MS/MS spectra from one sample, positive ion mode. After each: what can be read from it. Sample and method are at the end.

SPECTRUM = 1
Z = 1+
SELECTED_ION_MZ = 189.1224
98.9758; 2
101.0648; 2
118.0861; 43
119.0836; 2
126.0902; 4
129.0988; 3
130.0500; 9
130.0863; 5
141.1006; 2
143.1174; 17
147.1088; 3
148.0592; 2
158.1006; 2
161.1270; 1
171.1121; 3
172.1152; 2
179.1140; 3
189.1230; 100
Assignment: Ion C8H17N2O3+, likely [M+H]+ of C8H16N2O3; structure open. Likely class: Carboxylic acids and derivatives. Confidence 0.96. RT = 25 s.
Annotated peaks: 118.0861 = C5H12NO2+; 126.0902 = C7H12NO+; 130.0500 = C5H8NO3+; 130.0863 = C6H12NO2+; 143.1174 = C7H15N2O+; 171.1121 = C8H15N2O2+; 189.1230 = precursor
Structure candidates for C8H16N2O3 [M+H]+, most likely first: Ala-Val, CC(N)C(=O)NC(C(=O)O)C(C)C, p=13%; 2-(3-aminopropanoylamino)-3-methylbutanoic acid, CC(C)C(NC(=O)CCN)C(=O)O, p=11%; N-alpha-acetyllysine, CC(=O)NC(CCCCN)C(=O)O, p=3%; not listed, p=73%

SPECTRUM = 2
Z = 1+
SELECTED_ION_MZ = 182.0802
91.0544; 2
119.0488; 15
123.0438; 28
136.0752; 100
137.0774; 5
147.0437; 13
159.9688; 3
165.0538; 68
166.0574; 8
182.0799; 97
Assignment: [M+H]+, C9H11NO3, NC(Cc1ccc(O)cc1)C(=O)O, Tyrosine [level 2] Isomers are not excluded. Class: Organic acids and derivatives > Carboxylic acids and derivatives. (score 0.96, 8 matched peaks). RT = 26 s.
Annotated peaks: 91.0544 = C7H7+; 119.0488 = C8H7O+; 123.0438 = C7H7O2+; 136.0752 = C8H10NO+; 147.0437 = C9H7O2+; 165.0538 = C9H9O3+; 182.0799 = precursor

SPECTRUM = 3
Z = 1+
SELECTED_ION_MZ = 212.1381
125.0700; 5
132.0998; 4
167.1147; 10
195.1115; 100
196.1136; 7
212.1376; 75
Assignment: Composition C10H18N3O2+; not identified further. Confidence 0.99. RT = 36 s.
Annotated peaks: 125.0700 = C6H9N2O+; 195.1115 = C10H15N2O2+; 212.1376 = precursor
Structure candidates, most likely first: O=C1C2CCCN2C(=O)C2CCCN12 as [M+NH4]+, p=17%; NCCCC1NC(=O)C2CCCN2C1=O as [M+H]+, p=4%; not listed, p=79%

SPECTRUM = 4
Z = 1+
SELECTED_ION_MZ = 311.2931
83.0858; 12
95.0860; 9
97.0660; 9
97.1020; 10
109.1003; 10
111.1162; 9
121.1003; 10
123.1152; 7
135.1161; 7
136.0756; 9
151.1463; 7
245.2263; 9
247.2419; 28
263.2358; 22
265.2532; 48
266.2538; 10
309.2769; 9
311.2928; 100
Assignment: Composition C20H39O2+; not identified further. Likely class: Fatty Acyls. Confidence 1.00. RT = 39 s.
Annotated peaks: 83.0858 = C6H11+; 95.0860 = C7H11+; 97.1020 = C7H13+; 109.1003 = C8H13+; 111.1162 = C8H15+; 121.1003 = C9H13+; 135.1161 = C10H15+; 245.2263 = C18H29+; 247.2419 = C18H31+; 263.2358 = C18H31O+; 265.2532 = C18H33O+; 311.2928 = precursor

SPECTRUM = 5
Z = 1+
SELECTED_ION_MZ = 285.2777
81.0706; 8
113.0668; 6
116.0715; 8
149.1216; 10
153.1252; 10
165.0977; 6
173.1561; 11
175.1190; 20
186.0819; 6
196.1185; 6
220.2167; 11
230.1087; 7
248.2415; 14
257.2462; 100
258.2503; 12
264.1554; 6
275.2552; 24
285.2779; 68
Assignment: Composition C18H37O2+; not identified further. Likely class: Fatty Acyls. Confidence 0.93. RT = 42 s.
Annotated peaks: 81.0706 = C6H9+; 257.2462 = C16H33O2+; 285.2779 = precursor
Structure candidates for C18H36O2 [M+H]+, most likely first: ethyl hexadecanoate, CCCCCCCCCCCCCCCC(=O)OCC, p=26%; stearic acid, CCCCCCCCCCCCCCCCCC(=O)O, p=7%; octyl decanoate, CCCCCCCCCC(=O)OCCCCCCCC, p=3%; not listed, p=64%

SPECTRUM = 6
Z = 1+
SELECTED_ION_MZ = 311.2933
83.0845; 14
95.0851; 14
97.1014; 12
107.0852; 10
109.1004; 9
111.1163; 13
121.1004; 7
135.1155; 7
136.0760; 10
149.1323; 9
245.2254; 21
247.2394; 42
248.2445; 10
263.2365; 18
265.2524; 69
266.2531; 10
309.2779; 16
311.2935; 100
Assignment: Ion C20H39O2+, likely [M+H]+ of C20H38O2; structure open. Likely class: Fatty Acyls. Confidence 0.93. RT = 44 s.
Annotated peaks: 83.0845 = C6H11+; 95.0851 = C7H11+; 97.1014 = C7H13+; 107.0852 = C8H11+; 109.1004 = C8H13+; 111.1163 = C8H15+; 121.1004 = C9H13+; 135.1155 = C10H15+; 149.1323 = C11H17+; 245.2254 = C18H29+; 263.2365 = C18H31O+; 265.2524 = C18H33O+; 311.2935 = precursor

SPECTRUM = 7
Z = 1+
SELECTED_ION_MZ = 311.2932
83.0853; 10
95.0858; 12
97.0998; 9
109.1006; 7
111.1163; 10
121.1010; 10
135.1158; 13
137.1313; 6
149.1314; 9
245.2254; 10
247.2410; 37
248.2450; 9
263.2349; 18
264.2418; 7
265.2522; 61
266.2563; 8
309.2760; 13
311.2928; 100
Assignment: Tentative: FA 18:1 ethyl ester (C20H38O2, [M+H]+). Belongs to fatty acid ester. RT = 45 s.
Annotated peaks: 83.0853 = C6H11+; 95.0858 = C7H11+; 97.0998 = C7H13+; 109.1006 = C8H13+; 111.1163 = C8H15+; 121.1010 = C9H13+; 135.1158 = C10H15+; 137.1313 = C10H17+; 149.1314 = C11H17+; 247.2410 = C18H31+; 265.2522 = C18H33O+; 311.2928 = precursor

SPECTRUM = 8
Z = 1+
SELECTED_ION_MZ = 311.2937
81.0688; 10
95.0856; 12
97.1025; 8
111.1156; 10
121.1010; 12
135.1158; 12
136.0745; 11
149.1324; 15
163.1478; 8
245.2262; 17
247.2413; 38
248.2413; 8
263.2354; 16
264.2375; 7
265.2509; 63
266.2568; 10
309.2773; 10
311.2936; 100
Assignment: Ion C20H39O2+, likely [M+H]+ of C20H38O2; structure open. Confidence 0.94. RT = 46 s.
Annotated peaks: 81.0688 = C6H9+; 95.0856 = C7H11+; 111.1156 = C8H15+; 121.1010 = C9H13+; 135.1158 = C10H15+; 149.1324 = C11H17+; 163.1478 = C12H19+; 245.2262 = C18H29+; 247.2413 = C18H31+; 263.2354 = C18H31O+; 265.2509 = C18H33O+; 311.2936 = precursor

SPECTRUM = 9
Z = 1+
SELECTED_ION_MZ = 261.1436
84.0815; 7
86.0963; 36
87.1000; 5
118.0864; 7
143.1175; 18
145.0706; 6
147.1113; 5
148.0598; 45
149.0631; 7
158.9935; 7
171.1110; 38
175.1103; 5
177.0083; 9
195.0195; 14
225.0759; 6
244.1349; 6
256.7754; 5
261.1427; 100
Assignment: Composition C11H21N2O5+; not identified further. Likely class: Carboxylic acids and derivatives. Confidence 0.92. RT = 48 s.
Annotated peaks: 84.0815 = C5H10N+; 86.0963 = C5H12N+; 118.0864 = C5H12NO2+; 143.1175 = C7H15N2O+; 147.1113 = C6H15N2O2+; 148.0598 = C5H10NO4+; 261.1427 = precursor

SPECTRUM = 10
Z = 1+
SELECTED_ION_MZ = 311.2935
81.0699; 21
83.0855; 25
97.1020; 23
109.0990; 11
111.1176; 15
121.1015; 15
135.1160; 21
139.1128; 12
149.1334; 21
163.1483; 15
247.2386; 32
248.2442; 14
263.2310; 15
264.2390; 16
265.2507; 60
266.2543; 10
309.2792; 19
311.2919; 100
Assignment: Ion C20H39O2+, likely [M+H]+ of C20H38O2; structure open. Likely class: Fatty Acyls. Confidence 0.93. RT = 50 s.
Annotated peaks: 81.0699 = C6H9+; 83.0855 = C6H11+; 97.1020 = C7H13+; 111.1176 = C8H15+; 121.1015 = C9H13+; 135.1160 = C10H15+; 163.1483 = C12H19+; 265.2507 = C18H33O+; 311.2919 = precursor

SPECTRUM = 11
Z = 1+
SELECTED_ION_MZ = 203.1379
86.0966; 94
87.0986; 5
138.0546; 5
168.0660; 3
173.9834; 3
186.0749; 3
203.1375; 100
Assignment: Ion C9H19N2O3+, likely [M+H]+ of C9H18N2O3; structure open. Likely class: Carboxylic acids and derivatives. Confidence 0.96. RT = 52 s.
Annotated peaks: 86.0966 = C5H12N+; 203.1375 = precursor

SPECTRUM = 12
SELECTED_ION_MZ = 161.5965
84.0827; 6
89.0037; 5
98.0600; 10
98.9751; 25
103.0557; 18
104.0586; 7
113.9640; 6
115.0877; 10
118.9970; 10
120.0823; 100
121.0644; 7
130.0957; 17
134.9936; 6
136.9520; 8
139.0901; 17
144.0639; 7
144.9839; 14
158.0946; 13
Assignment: Not annotated. RT = 52 s

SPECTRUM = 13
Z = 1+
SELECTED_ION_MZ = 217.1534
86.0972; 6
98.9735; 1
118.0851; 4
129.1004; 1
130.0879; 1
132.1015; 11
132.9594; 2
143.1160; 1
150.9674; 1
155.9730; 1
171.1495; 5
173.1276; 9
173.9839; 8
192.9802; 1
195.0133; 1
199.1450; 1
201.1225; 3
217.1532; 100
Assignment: Ion C10H21N2O3+, likely [M+H]+ of C10H20N2O3; structure open. Likely class: Carboxylic acids and derivatives. Confidence 0.97. RT = 65 s.
Annotated peaks: 86.0972 = C5H12N+; 118.0851 = C5H12NO2+; 132.1015 = C6H14NO2+; 171.1495 = C9H19N2O+; 173.1276 = C8H17N2O2+; 199.1450 = C10H19N2O2+; 201.1225 = C9H17N2O3+; 217.1532 = precursor

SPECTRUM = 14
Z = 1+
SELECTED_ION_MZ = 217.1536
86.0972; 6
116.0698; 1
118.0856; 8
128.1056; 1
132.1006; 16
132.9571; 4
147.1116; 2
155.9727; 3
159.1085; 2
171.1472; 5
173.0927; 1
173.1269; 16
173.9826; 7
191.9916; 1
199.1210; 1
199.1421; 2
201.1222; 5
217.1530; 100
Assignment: Ion C10H21N2O3+, likely [M+H]+ of C10H20N2O3; structure open. Likely class: Carboxylic acids and derivatives. Confidence 0.94. RT = 66 s.
Annotated peaks: 86.0972 = C5H12N+; 116.0698 = C5H10NO2+; 118.0856 = C5H12NO2+; 128.1056 = C7H14NO+; 132.1006 = C6H14NO2+; 147.1116 = C6H15N2O2+; 173.0927 = C7H13N2O3+; 173.1269 = C8H17N2O2+; 199.1421 = C10H19N2O2+; 201.1222 = C9H17N2O3+; 217.1530 = precursor

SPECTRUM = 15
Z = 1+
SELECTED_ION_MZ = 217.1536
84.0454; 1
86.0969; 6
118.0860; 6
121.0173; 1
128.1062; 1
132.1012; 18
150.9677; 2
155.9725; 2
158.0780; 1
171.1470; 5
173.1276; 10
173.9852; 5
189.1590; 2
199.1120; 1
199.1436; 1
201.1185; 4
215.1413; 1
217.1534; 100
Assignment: Ion C10H21N2O3+, likely [M+H]+ of C10H20N2O3; structure open. Likely class: Carboxylic acids and derivatives. Confidence 0.94. RT = 67 s.
Annotated peaks: 84.0454 = C4H6NO+; 86.0969 = C5H12N+; 118.0860 = C5H12NO2+; 128.1062 = C7H14NO+; 132.1012 = C6H14NO2+; 173.1276 = C8H17N2O2+; 189.1590 = C9H21N2O2+; 199.1436 = C10H19N2O2+; 217.1534 = precursor

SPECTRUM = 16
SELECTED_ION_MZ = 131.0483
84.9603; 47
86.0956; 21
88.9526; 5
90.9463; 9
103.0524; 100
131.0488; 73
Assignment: No annotation. RT = 69 s

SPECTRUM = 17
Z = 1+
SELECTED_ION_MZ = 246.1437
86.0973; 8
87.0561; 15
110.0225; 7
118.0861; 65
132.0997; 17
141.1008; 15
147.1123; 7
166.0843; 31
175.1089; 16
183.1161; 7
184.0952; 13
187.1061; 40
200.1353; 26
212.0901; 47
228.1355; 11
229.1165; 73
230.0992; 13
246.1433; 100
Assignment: Ion C10H20N3O4+, likely [M+H]+ of C10H19N3O4; structure open. Likely class: Carboxylic acids and derivatives. Confidence 0.98. RT = 70 s.
Annotated peaks: 86.0973 = C5H12N+; 87.0561 = C3H7N2O+; 110.0225 = C5H4NO2+; 118.0861 = C5H12NO2+; 141.1008 = C7H13N2O+; 147.1123 = C6H15N2O2+; 175.1089 = C10H13N3+•; 184.0952 = C9H14NO3+; 187.1061 = C8H15N2O3+; 229.1165 = C10H17N2O4+; 246.1433 = precursor
Structure candidates for C10H19N3O4 [M+H]+, most likely first: Asparaginyl-Isoleucine, CCC(C)C(NC(=O)C(N)CC(N)=O)C(=O)O, p=11%; Asn-Leu, CC(C)CC(NC(=O)C(N)CC(N)=O)C(=O)O, p=4%; not listed, p=85%

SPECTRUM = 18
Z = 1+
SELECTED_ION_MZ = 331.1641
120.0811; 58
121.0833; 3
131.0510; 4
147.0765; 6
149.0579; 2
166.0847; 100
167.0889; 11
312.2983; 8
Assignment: Composition C18H23N2O4+; not identified further. Likely class: Carboxylic acids and derivatives. Confidence 1.00. RT = 70 s.
Annotated peaks: 120.0811 = C8H10N+; 147.0765 = C5H11N2O3+; 166.0847 = C9H12NO2+

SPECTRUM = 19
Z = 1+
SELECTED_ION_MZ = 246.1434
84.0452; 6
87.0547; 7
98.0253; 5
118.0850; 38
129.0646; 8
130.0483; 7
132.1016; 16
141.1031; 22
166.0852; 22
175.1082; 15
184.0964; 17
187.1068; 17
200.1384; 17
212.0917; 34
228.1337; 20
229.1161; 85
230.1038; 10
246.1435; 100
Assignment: Ion C10H20N3O4+, likely [M+H]+ of C10H19N3O4; structure open. Likely class: Carboxylic acids and derivatives. Confidence 0.97. RT = 71 s.
Annotated peaks: 84.0452 = C4H6NO+; 87.0547 = C3H7N2O+; 118.0850 = C5H12NO2+; 129.0646 = C5H9N2O2+; 132.1016 = C6H14NO2+; 141.1031 = C7H13N2O+; 166.0852 = C9H12NO2+; 175.1082 = C7H15N2O3+; 184.0964 = C9H14NO3+; 187.1068 = C8H15N2O3+; 200.1384 = C9H18N3O2+; 228.1337 = C10H18N3O3+; 229.1161 = C10H17N2O4+; 246.1435 = precursor
Structure candidates for C10H19N3O4 [M+H]+, most likely first: Asparaginyl-Isoleucine, CCC(C)C(NC(=O)C(N)CC(N)=O)C(=O)O, p=11%; Asn-Leu, CC(C)CC(NC(=O)C(N)CC(N)=O)C(=O)O, p=4%; not listed, p=85%

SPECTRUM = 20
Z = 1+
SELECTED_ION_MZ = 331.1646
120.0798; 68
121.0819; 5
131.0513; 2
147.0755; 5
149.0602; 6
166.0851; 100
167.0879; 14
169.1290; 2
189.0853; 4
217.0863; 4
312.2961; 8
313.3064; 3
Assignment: Composition C18H23N2O4+; not identified further. Confidence 1.00. RT = 73 s.
Annotated peaks: 120.0798 = C8H10N+; 147.0755 = C5H11N2O3+; 149.0602 = C9H9O2+; 166.0851 = C9H12NO2+; 189.0853 = C7H13N2O4+

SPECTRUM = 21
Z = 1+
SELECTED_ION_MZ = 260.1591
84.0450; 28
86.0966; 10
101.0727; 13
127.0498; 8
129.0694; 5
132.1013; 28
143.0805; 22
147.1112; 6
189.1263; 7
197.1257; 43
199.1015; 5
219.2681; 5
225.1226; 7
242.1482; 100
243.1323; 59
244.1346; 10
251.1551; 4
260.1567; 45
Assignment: Ion C11H22N3O4+, likely [M+H]+ of C11H21N3O4; structure open. Likely class: Carboxylic acids and derivatives. Confidence 0.96. RT = 77 s.
Annotated peaks: 84.0450 = C4H6NO+; 86.0966 = C5H12N+; 127.0498 = C5H7N2O2+; 129.0694 = C10H9+; 132.1013 = C6H14NO2+; 143.0805 = C6H11N2O2+; 225.1226 = C11H17N2O3+; 242.1482 = C11H20N3O3+; 243.1323 = C11H19N2O4+

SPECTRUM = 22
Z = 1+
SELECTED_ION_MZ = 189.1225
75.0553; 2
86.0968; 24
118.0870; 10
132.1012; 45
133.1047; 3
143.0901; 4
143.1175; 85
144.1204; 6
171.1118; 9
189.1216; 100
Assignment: Composition C8H17N2O3+; not identified further. Likely class: Carboxylic acids and derivatives. Confidence 1.00. RT = 80 s.
Annotated peaks: 86.0968 = C5H12N+; 118.0870 = C5H12NO2+; 132.1012 = C6H14NO2+; 143.1175 = C7H15N2O+; 171.1118 = C8H15N2O2+; 189.1216 = precursor

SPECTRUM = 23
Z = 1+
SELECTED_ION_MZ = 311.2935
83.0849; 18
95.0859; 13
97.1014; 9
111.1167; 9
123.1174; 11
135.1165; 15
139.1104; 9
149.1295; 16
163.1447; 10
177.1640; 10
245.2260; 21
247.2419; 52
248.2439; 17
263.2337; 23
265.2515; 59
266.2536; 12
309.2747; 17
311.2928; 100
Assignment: Ion C20H39O2+, likely [M+H]+ of C20H38O2; structure open. Likely class: Fatty Acyls. Confidence 0.93. RT = 81 s.
Annotated peaks: 83.0849 = C6H11+; 95.0859 = C7H11+; 97.1014 = C7H13+; 111.1167 = C8H15+; 123.1174 = C9H15+; 135.1165 = C10H15+; 139.1104 = C9H15O+; 245.2260 = C18H29+; 247.2419 = C18H31+; 265.2515 = C18H33O+; 311.2928 = precursor

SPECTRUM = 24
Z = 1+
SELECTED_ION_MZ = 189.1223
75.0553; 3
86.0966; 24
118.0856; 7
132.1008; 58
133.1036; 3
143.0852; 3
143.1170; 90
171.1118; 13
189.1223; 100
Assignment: Composition C8H17N2O3+; not identified further. Likely class: Carboxylic acids and derivatives. Confidence 1.00. RT = 82 s.
Annotated peaks: 86.0966 = C5H12N+; 118.0856 = C5H12NO2+; 132.1008 = C6H14NO2+; 143.1170 = C7H15N2O+; 171.1118 = C8H15N2O2+; 189.1223 = precursor

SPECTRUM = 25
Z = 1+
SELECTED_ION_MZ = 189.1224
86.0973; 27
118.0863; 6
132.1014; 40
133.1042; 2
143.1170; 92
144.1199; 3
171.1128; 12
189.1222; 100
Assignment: Composition C8H17N2O3+; not identified further. Likely class: Carboxylic acids and derivatives. Confidence 1.00. RT = 83 s.
Annotated peaks: 86.0973 = C5H12N+; 118.0863 = C5H12NO2+; 132.1014 = C6H14NO2+; 143.1170 = C7H15N2O+; 171.1128 = C8H15N2O2+; 189.1222 = precursor

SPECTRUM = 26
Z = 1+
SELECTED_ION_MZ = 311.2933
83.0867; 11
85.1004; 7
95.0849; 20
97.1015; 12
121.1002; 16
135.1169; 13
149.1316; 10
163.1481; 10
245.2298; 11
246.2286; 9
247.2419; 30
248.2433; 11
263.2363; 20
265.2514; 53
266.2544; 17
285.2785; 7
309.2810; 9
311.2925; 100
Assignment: Lipid FA 18:1 ethyl ester (C20H38O2, [M+H]+); chains and positions are not fixed. Confidence 0.91. RT = 85 s.
Annotated peaks: 85.1004 = C6H13+; 95.0849 = C7H11+; 97.1015 = C7H13+; 121.1002 = C9H13+; 135.1169 = C10H15+; 149.1316 = C11H17+; 163.1481 = C12H19+; 247.2419 = C18H31+; 263.2363 = C18H31O+; 265.2514 = C18H33O+; 285.2785 = C18H37O2+; 311.2925 = precursor

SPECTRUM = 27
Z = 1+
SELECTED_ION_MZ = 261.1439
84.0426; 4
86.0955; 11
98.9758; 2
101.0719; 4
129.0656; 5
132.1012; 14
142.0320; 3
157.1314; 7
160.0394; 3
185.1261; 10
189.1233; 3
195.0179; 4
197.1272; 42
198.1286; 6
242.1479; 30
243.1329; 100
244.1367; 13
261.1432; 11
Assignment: Ion C11H21N2O5+, likely [M+H]+ of C11H20N2O5; structure open. Likely class: Carboxylic acids and derivatives. Confidence 0.97. RT = 86 s.
Annotated peaks: 86.0955 = C5H12N+; 101.0719 = C4H9N2O+; 129.0656 = C5H9N2O2+; 132.1012 = C6H14NO2+; 197.1272 = C10H17N2O2+; 243.1329 = C11H19N2O4+; 261.1432 = precursor
Structure candidates for C11H20N2O5 [M+H]+, most likely first: Glu-Leu, CC(C)CC(NC(=O)C(N)CCC(=O)O)C(=O)O, p=17%; glutamylisoleucine, CCC(C)C(NC(=O)C(N)CCC(=O)O)C(=O)O, p=14%; gamma-Glutamylleucine, CC(C)CC(NC(=O)CCC(N)C(=O)O)C(=O)O, p=5%; not listed, p=64%

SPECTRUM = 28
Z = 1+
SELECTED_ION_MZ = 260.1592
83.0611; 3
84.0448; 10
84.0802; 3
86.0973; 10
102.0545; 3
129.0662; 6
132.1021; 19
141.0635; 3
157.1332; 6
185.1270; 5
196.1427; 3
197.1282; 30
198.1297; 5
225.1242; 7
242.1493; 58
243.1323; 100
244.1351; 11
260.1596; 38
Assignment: Ion C11H22N3O4+, likely [M+H]+ of C11H21N3O4; structure open. Likely class: Carboxylic acids and derivatives. Confidence 0.95. RT = 92 s.
Annotated peaks: 84.0448 = C4H6NO+; 86.0973 = C5H12N+; 129.0662 = C5H9N2O2+; 132.1021 = C6H14NO2+; 157.1332 = C8H17N2O+; 185.1270 = C9H17N2O2+; 197.1282 = C10H17N2O2+; 225.1242 = C11H17N2O3+; 242.1493 = C11H20N3O3+; 243.1323 = C11H19N2O4+; 260.1596 = precursor
Structure candidates for C11H21N3O4 [M+H]+, most likely first: Gln-Ile, CCC(C)C(NC(=O)C(N)CCC(N)=O)C(=O)O, p=10%; Gln-Leu, CC(C)CC(NC(=O)C(N)CCC(N)=O)C(=O)O, p=6%; not listed, p=84%

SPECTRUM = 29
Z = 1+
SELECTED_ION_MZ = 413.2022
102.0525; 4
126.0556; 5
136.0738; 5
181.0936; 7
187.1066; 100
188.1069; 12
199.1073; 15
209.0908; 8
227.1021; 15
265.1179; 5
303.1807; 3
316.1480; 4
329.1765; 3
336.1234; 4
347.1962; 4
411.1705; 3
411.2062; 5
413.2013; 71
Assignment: Ion C18H29N4O7+, likely [M+H]+ of C18H28N4O7; structure open. Likely class: Polypeptides. Confidence 0.93. RT = 94 s.
Annotated peaks: 126.0556 = C6H8NO2+; 181.0936 = C4H13N4O4+; 187.1066 = C8H15N2O3+; 188.1069 = C12H14NO+; 199.1073 = C9H15N2O3+; 209.0908 = C10H13N2O3+; 227.1021 = C10H15N2O4+; 265.1179 = C13H17N2O4+; 316.1480 = C13H22N3O6+; 413.2013 = precursor
Structure candidates for C18H28N4O7 [M+H]+, most likely first: CC(NC(=O)C1CCCN1C(=O)C(CCC(=O)O)NC(=O)C1CCCN1)C(=O)O (in silico), p=20%; not listed, p=80%

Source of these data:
Source: Mus musculus
MS platform: maXis
Material: feces
Treatment: high-fat diet
Extract: ethanol-water (9:1)
Strain: C57Bl/6
Time: 11 months
Method: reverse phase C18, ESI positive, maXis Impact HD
Health: NASH, obesity, HCC
Antibiotics: none
Genotype: wild type
Data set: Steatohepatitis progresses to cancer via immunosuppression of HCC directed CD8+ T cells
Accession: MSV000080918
